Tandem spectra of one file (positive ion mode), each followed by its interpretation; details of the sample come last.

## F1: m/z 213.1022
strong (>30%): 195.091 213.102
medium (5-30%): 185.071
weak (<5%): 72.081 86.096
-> Ion C13H13N2O+, likely [M+H]+ of C13H12N2O; structure open. Retention time: 161 s.
Chance of each structure for C13H12N2O [M+H]+: Cordysinin C, CC(O)c1nccc2c1[nH]c1ccccc12, p=0.17; 2-(9H-beta-Carbolin-1-yl)ethanol, OCCc1nccc2c1[nH]c1ccccc12, p=0.05; 1-(9H-pyrido[3,4-b]indol-3-yl)ethanol, CC(O)c1cc2c(cn1)[nH]c1ccccc12, p=0.03; something else, p=0.75
Annotated peaks: m/z 213.102 precursor; m/z 195.091 C13H11N2+ loss of H2O; m/z 185.071 C11H9N2O+ loss of C2H4

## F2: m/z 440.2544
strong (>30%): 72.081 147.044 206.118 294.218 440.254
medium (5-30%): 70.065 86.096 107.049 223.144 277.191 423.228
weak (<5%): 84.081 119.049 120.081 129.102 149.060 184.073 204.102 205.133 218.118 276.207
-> Composition C25H34N3O4+; not identified further. Retention time: 163 s.
Annotated peaks: m/z 440.254 precursor; m/z 423.228 C25H31N2O4+ loss of NH3; m/z 294.218 C16H28N3O2+; m/z 277.191 C16H25N2O2+; m/z 223.144 C12H19N2O2+; m/z 218.118 C13H16NO2+; m/z 206.118 C12H16NO2+; m/z 147.044 C9H7O2+; m/z 119.049 C8H7O+; m/z 107.049 C7H7O+; m/z 86.096 C5H12N+; m/z 72.081 C4H10N+; m/z 70.065 C4H8N+

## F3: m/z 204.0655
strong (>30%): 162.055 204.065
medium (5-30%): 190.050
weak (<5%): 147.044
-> Ion C11H10NO3+, likely [M+H]+ of C11H9NO3; structure open. Likely class: Quinolines and derivatives. Retention time: 163 s.
Annotated peaks: m/z 204.065 precursor; m/z 190.050 C10H8NO3+ loss of CH2; m/z 162.055 C9H8NO2+ loss of C2H2O

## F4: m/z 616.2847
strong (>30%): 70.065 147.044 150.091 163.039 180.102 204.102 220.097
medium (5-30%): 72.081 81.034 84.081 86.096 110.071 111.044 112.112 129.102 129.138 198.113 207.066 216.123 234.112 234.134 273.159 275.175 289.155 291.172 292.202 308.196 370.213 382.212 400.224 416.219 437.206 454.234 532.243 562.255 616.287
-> Ion C31H42N3O10+, likely [M+H]+ of C31H41N3O10; structure open. Retention time: 166 s.
Chance of each structure for C31H41N3O10 [M+H]+: O=C(C=Cc1ccc(O)cc1)NCCCN(CCCCNCC(=O)C(O)C(O)C(O)CO)C(=O)C=Cc1ccc(O)c(O)c1 (in silico), p=0.12; something else, p=0.88
Annotated peaks: m/z 616.287 precursor; m/z 562.255 C31H36N3O7+ loss of 3 H2O; m/z 532.243 C30H34N3O6+ loss of CH8O4; m/z 454.234 C25H32N3O5+; m/z 437.206 C25H29N2O5+; m/z 416.219 C22H30N3O5+; m/z 400.224 C22H30N3O4+; m/z 382.212 C22H28N3O3+; m/z 370.213 C21H28N3O3+; m/z 292.202 C16H26N3O2+; m/z 291.172 C19H21N3+•; m/z 289.155 C16H21N2O3+; m/z 275.175 C16H23N2O2+; m/z 273.159 C16H21N2O2+; m/z 234.134 C10H20NO5+; m/z 234.112 C13H16NO3+; m/z 220.097 C12H14NO3+; m/z 216.123 C10H18NO4+; m/z 207.066 C11H11O4+; m/z 204.102 C12H14NO2+; m/z 198.113 C10H16NO3+; m/z 180.102 C10H14NO2+; m/z 163.039 C9H7O3+; m/z 150.091 C9H12NO+; m/z 147.044 C9H7O2+; m/z 129.138 C7H17N2+; m/z 129.102 C6H13N2O+; m/z 112.112 C7H14N+; m/z 111.044 C6H7O2+; m/z 110.071 C5H8N3+; m/z 86.096 C5H12N+; m/z 84.081 C5H10N+; m/z 81.034 C5H5O+; m/z 72.081 C4H10N+; m/z 70.065 C4H8N+

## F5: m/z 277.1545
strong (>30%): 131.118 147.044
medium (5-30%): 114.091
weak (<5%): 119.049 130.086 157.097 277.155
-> Ion C15H21N2O3+, likely [M+H]+ of C15H20N2O3; structure open. Retention time: 167 s.
Chance of each structure for C15H20N2O3 [M+H]+: CC(=O)NCCCCNC(=O)C=Cc1ccc(O)cc1 (in silico), p=0.23; something else, p=0.77
Annotated peaks: m/z 277.155 precursor; m/z 147.044 C9H7O2+; m/z 131.118 C6H15N2O+; m/z 119.049 C8H7O+; m/z 114.091 C6H12NO+

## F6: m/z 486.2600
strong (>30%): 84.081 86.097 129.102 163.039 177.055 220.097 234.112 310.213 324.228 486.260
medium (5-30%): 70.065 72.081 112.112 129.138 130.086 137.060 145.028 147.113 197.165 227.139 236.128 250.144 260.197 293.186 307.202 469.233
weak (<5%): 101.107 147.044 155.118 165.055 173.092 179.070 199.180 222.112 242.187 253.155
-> Ion C26H36N3O6+, likely [M+H]+ of C26H35N3O6; structure open. Retention time: 169 s.
Chance of each structure for C26H35N3O6 [M+H]+: COc1cc(C=CC(=O)NCCCNCCCCNC(=O)CCc2ccc(O)c(O)c2)ccc1O (in silico), p=0.13; COc1cc(CCC(=O)NCCCCNCCCNC(=O)C=Cc2ccc(O)c(O)c2)ccc1O (in silico), p=0.04; COc1cc(C=CC(=O)N(CCCCNCCCN)C(=O)CCc2ccc(O)c(O)c2)ccc1O (in silico), p=0.03; something else, p=0.80
Annotated peaks: m/z 486.260 precursor; m/z 469.233 C26H33N2O6+ loss of NH3; m/z 324.228 C17H30N3O3+; m/z 310.213 C16H28N3O3+; m/z 307.202 C17H27N2O3+; m/z 293.186 C16H25N2O3+; m/z 260.197 C12H26N3O3+; m/z 250.144 C14H20NO3+; m/z 242.187 C12H24N3O2+; m/z 236.128 C13H18NO3+; m/z 234.112 C13H16NO3+; m/z 227.139 C11H19N2O3+; m/z 220.097 C12H14NO3+; m/z 197.165 C11H21N2O+; m/z 177.055 C10H9O3+; m/z 165.055 C9H9O3+; m/z 163.039 C9H7O3+; m/z 155.118 C8H15N2O+; m/z 147.113 C6H15N2O2+; m/z 145.028 C9H5O2+; m/z 137.060 C8H9O2+; m/z 130.086 C6H12NO2+; m/z 129.138 C7H17N2+; m/z 129.102 C6H13N2O+; m/z 112.112 C7H14N+; m/z 86.097 C5H12N+; m/z 84.081 C5H10N+; m/z 72.081 C4H10N+; m/z 70.065 C4H8N+

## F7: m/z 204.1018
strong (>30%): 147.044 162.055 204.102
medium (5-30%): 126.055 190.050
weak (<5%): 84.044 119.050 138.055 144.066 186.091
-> Composition C12H14NO2+; not identified further. Retention time: 171 s.
Annotated peaks: m/z 204.102 precursor; m/z 162.055 C9H8NO2+ loss of C3H6; m/z 147.044 C9H7O2+ loss of C3H7N; m/z 138.055 C7H8NO2+ loss of C5H6; m/z 126.055 C6H8NO2+ loss of C6H6; m/z 84.044 C4H6NO+

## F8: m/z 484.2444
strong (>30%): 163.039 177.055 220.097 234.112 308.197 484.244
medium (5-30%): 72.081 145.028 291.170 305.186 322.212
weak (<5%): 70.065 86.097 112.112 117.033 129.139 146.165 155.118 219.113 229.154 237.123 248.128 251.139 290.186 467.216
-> Tentative: Caffeoyl,feruloyl-spermidine (C26H33N3O6, [M+H]+), c1(O)ccc(C=CC(=O)NCCCNCCCCNC(=O)C=Cc2ccc(O)c(OC)c2)cc1O, or a close isomer. Retention time: 172 s.
Annotated peaks: m/z 484.244 precursor; m/z 322.212 C17H28N3O3+; m/z 308.197 C16H26N3O3+; m/z 291.170 C16H23N2O3+; m/z 248.128 C14H18NO3+; m/z 220.097 C12H14NO3+; m/z 177.055 C10H9O3+; m/z 163.039 C9H7O3+

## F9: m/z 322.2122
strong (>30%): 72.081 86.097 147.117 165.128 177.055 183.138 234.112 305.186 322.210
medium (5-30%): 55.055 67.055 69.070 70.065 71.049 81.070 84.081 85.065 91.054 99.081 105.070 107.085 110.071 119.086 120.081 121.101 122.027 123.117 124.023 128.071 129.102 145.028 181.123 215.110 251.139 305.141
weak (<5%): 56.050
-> Not annotated. Retention time: 175 s.

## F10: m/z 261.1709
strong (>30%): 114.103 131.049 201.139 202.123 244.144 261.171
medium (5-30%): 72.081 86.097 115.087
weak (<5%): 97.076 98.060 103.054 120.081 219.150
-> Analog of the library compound (C=CC(=O)NCCCCN=C(N)N); mass difference +76.0313, +C6H4. So [M+H]+ of C14H20N4O. The scaffold is a hypothesis. Retention time: 177 s.
Annotated peaks: m/z 261.171 precursor; m/z 244.144 C14H18N3O+ loss of NH3; m/z 219.150 C13H19N2O+ loss of CH2N2; m/z 202.123 C13H16NO+ loss of CH5N3; m/z 201.139 C13H17N2+ loss of CH4N2O; m/z 131.049 C9H7O+; m/z 115.087 C5H11N2O+; m/z 114.103 C5H12N3+; m/z 98.060 C5H8NO+; m/z 72.081 C4H10N+

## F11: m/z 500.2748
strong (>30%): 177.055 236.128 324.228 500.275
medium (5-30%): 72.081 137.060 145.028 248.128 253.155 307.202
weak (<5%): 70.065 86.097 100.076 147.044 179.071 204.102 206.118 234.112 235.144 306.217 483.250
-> Ion C27H38N3O6+, likely [M+H]+ of C27H37N3O6; structure open. Retention time: 178 s.
Chance of each structure for C27H37N3O6 [M+H]+: COc1cc(C=CC(=O)NCCCCNCCCNC(=O)CCc2ccc(O)c(OC)c2)ccc1O (in silico), p=0.09; COc1cc(C=CC(=O)N(CCCCN)CCCNC(=O)CCc2ccc(O)c(OC)c2)ccc1O (in silico), p=0.05; something else, p=0.86
Annotated peaks: m/z 500.275 precursor; m/z 324.228 C17H30N3O3+; m/z 307.202 C17H27N2O3+; m/z 306.217 C17H28N3O2+; m/z 253.155 C13H21N2O3+; m/z 248.128 C14H18NO3+; m/z 236.128 C13H18NO3+; m/z 177.055 C10H9O3+; m/z 145.028 C9H5O2+; m/z 137.060 C8H9O2+; m/z 72.081 C4H10N+

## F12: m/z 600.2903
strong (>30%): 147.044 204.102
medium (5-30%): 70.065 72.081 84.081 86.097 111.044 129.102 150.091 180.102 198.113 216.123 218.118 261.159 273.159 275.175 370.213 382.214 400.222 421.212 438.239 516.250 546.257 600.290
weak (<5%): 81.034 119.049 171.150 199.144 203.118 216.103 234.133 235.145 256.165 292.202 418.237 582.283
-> Ion C31H42N3O9+, likely [M+H]+ of C31H41N3O9; structure open. Retention time: 179 s.
Chance of each structure for C31H41N3O9 [M+H]+: O=C(C=Cc1ccc(O)cc1)NCCCN(CCCCNCC(=O)C(O)C(O)C(O)CO)C(=O)C=Cc1ccc(O)cc1 (in silico), p=0.14; something else, p=0.86
Annotated peaks: m/z 600.290 precursor; m/z 546.257 C28H38N2O9+•; m/z 516.250 C30H34N3O5+ loss of CH8O4; m/z 438.239 C25H32N3O4+; m/z 421.212 C25H29N2O4+; m/z 400.222 C22H30N3O4+; m/z 370.213 C21H28N3O3+; m/z 292.202 C16H26N3O2+; m/z 275.175 C16H23N2O2+; m/z 273.159 C16H21N2O2+; m/z 261.159 C15H21N2O2+; m/z 256.165 C12H22N3O3+; m/z 218.118 C13H16NO2+; m/z 216.123 C10H18NO4+; m/z 204.102 C12H14NO2+; m/z 198.113 C10H16NO3+; m/z 180.102 C10H14NO2+; m/z 171.150 C9H19N2O+; m/z 150.091 C9H12NO+; m/z 147.044 C9H7O2+; m/z 129.102 C6H13N2O+; m/z 111.044 C6H7O2+; m/z 86.097 C5H12N+; m/z 84.081 C5H10N+; m/z 81.034 C5H5O+; m/z 72.081 C4H10N+; m/z 70.065 C4H8N+

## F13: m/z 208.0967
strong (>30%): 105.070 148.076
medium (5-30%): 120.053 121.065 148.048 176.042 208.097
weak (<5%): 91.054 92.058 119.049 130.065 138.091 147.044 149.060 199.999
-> Ion C11H14NO3+, likely [M+H]+ of C11H13NO3; structure open. Retention time: 179 s.
Chance of each structure for C11H13NO3 [M+H]+: methyl 2-oxo-2-(2-phenylethylamino)acetate, COC(=O)C(=O)NCCc1ccccc1, p=0.22; 3-oxo-3-(2-phenylethylamino)propanoic acid, O=C(O)CC(=O)NCCc1ccccc1 (in silico), p=0.14; something else, p=0.64
Annotated peaks: m/z 208.097 precursor; m/z 148.076 C9H10NO+ loss of C2H4O2; m/z 138.091 C8H12NO+ loss of C3H2O2; m/z 121.065 C8H9O+ loss of C3H5NO2; m/z 119.049 C8H7O+ loss of C3H7NO2; m/z 105.070 C8H9+

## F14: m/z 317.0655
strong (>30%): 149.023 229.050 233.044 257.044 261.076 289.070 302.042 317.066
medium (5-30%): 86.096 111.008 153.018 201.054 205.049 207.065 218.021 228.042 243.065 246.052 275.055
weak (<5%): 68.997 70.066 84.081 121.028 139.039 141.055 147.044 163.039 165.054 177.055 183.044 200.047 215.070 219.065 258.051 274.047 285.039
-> Composition C16H13O7+; not identified further. Retention time: 179 s.
Annotated peaks: m/z 317.066 precursor; m/z 302.042 C15H10O7+•; m/z 289.070 C15H13O6+ loss of CO; m/z 275.055 C14H11O6+ loss of C2H2O; m/z 261.076 C14H13O5+ loss of C2O2; m/z 257.044 C14H9O5+ loss of C2H4O2; m/z 243.065 C14H11O4+ loss of C2H2O3; m/z 233.044 C12H9O5+ loss of C4H4O2; m/z 229.050 C13H9O4+ loss of C3H4O3; m/z 205.049 C11H9O4+; m/z 201.054 C12H9O3+; m/z 153.018 C7H5O4+; m/z 149.023 C8H5O3+; m/z 121.028 C7H5O2+; m/z 111.008 C5H3O3+; m/z 68.997 C3HO2+

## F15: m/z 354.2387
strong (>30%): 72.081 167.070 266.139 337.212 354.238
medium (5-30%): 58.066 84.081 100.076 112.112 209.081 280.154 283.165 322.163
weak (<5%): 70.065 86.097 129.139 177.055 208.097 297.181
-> Ion C18H32N3O4+, likely [M+H]+ of C18H31N3O4; structure open. Retention time: 182 s.
Chance of each structure for C18H31N3O4 [M+H]+: COc1cc(CCC(=O)NCCCNCCCCN)cc(OC)c1O (in silico), p=0.15; COc1cc(CCC(=O)NCCCCNCCCN)cc(OC)c1O (in silico), p=0.03; something else, p=0.82
Annotated peaks: m/z 354.238 precursor; m/z 337.212 C18H29N2O4+ loss of NH3; m/z 283.165 C14H23N2O4+ loss of C4H9N; m/z 280.154 C15H22NO4+ loss of C3H10N2; m/z 266.139 C14H20NO4+ loss of C4H12N2; m/z 209.081 C11H13O4+; m/z 167.070 C9H11O3+; m/z 112.112 C7H14N+; m/z 100.076 C5H10NO+; m/z 84.081 C5H10N+; m/z 72.081 C4H10N+; m/z 58.066 C3H8N+

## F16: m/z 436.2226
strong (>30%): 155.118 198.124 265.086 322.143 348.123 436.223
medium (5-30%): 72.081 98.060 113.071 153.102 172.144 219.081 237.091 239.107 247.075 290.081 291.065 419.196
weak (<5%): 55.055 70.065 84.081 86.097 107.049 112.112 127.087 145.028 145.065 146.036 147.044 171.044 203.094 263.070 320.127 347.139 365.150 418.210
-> Ion C25H30N3O4+, likely [M+H]+ of C25H29N3O4; structure open. Retention time: 183 s.
Chance of each structure for C25H29N3O4 [M+H]+: Cadabicine, O=C1C=Cc2ccc(O)c(c2)Oc2ccc(cc2)C=CC(=O)NCCCNCCCCN1, p=0.19; O=C1C=Cc2ccc(cc2)Oc2cc(ccc2O)C=CC(=O)NCCCNCCCCN1 (in silico), p=0.03; something else, p=0.78
Annotated peaks: m/z 436.223 precursor; m/z 419.196 C25H27N2O4+ loss of NH3; m/z 365.150 C21H21N2O4+ loss of C4H9N; m/z 348.123 C21H18NO4+ loss of C4H12N2; m/z 347.139 C21H19N2O3+ loss of C4H11NO; m/z 322.143 C20H20NO3+; m/z 320.127 C20H18NO3+; m/z 291.065 C18H11O4+; m/z 290.081 C18H12NO3+; m/z 265.086 C17H13O3+; m/z 263.070 C17H11O3+; m/z 247.075 C17H11O2+; m/z 239.107 C16H15O2+; m/z 237.091 C16H13O2+; m/z 219.081 C16H11O+; m/z 203.094 C12H13NO2+•; m/z 198.124 C9H16N3O2+; m/z 172.144 C8H18N3O+; m/z 171.044 C11H7O2+; m/z 155.118 C8H15N2O+; m/z 153.102 C8H13N2O+; m/z 147.044 C9H7O2+; m/z 146.036 C9H6O2+•; m/z 145.065 C10H9O+; m/z 145.028 C9H5O2+; m/z 127.087 C6H11N2O+; m/z 113.071 C5H9N2O+; m/z 112.112 C7H14N+; m/z 107.049 C7H7O+; m/z 98.060 C5H8NO+; m/z 86.097 C5H12N+; m/z 84.081 C5H10N+; m/z 72.081 C4H10N+; m/z 70.065 C4H8N+; m/z 55.055 C4H7+

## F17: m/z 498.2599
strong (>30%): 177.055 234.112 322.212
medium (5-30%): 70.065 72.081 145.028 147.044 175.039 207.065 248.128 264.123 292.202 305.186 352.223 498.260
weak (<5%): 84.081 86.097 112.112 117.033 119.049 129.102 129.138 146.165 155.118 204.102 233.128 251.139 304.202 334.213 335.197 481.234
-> Level 3: C27H35N3O6 | [M+H]+ | Di-feruloyl-spermidine or isomer | C(CCNC(=O)C=Cc1ccc(O)c(OC)c1)CNCCCNC(=O)C=Cc1ccc(O)c(OC)c1. Retention time: 184 s.
Annotated peaks: m/z 498.260 precursor; m/z 322.212 C17H28N3O3+; m/z 305.186 C17H25N2O3+; m/z 234.112 C13H16NO3+; m/z 177.055 C10H9O3+; m/z 146.165 C7H20N3+; m/z 145.028 C9H5O2+

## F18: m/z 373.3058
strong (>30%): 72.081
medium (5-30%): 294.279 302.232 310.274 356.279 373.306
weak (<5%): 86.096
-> Ion C20H41N2O4+, likely [M+H]+ of C20H40N2O4; structure open. Retention time: 184 s.
Annotated peaks: m/z 373.306 precursor; m/z 356.279 C20H38NO4+ loss of NH3; m/z 310.274 C19H36NO2+ loss of CH5NO2; m/z 302.232 C16H32NO4+ loss of C4H9N; m/z 294.279 C19H36NO+ loss of CH5NO3; m/z 72.081 C4H10N+

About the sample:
Source given for the study: environmental samples
Mass spectrometer: Q Exactive
Study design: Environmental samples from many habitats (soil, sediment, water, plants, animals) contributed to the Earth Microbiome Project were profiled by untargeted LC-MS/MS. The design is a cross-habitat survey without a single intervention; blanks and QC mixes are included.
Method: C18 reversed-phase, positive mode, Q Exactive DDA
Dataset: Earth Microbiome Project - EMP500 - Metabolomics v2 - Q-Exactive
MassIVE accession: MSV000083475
